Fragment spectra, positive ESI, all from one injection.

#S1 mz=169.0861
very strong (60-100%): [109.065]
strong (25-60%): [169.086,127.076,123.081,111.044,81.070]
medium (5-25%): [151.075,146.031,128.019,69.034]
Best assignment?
Assigned ions: 111.044 C6H7O2+, 109.065 C7H9O+. Ion formula C9H13O3+; adduct and structure open. (p = 1.00). RT 272 s.

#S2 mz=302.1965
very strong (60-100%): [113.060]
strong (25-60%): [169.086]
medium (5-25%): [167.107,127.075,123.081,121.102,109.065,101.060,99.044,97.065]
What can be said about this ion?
Fragment formulas: 169.086 C9H13O3+, 113.060 C6H9O2+. Ion formula C15H28NO5+; adduct and structure open. (p = 1.00). RT 270 s.

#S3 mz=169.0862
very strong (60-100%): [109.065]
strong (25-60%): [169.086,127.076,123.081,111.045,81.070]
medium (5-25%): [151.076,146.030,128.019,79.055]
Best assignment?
Assigned ions: 111.045 C6H7O2+, 109.065 C7H9O+, 81.070 C6H9+. Ion formula C9H13O3+; adduct and structure open. (p = 1.00). RT 277 s.

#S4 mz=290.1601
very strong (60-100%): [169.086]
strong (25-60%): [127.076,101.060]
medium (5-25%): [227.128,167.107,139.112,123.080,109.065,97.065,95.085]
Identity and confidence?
Main product ions: 169.086 C9H13O3+, 127.076 C7H11O2+. Ion formula C13H24NO6+; adduct and structure open. (p = 0.98). RT 281 s.

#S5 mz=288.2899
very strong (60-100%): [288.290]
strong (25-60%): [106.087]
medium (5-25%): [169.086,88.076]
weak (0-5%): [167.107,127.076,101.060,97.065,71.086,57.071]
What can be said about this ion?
Ion formula C17H38NO2+; adduct and structure open. (p = 1.00). RT 279 s.

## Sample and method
Organism or sample type: Homo sapiens
Instrument: Q Exactive
Study design: Human teeth were cut into three sections, two of which were bleached with hydrogen peroxide or peroxymonosulfate until a similar whiteness change, while the third stayed as non-bleached control. Metabolite profiles of the extracts were compared by LC-MS/MS to see how the two bleaching agents change tooth molecular composition.
Sample: material: tooth crown (enamel and dentin); treatment: no bleaching (control); method: C18 LC-MS/MS positive mode DDA, Q Exactive
Dataset: phase 3 300 human teeth samples
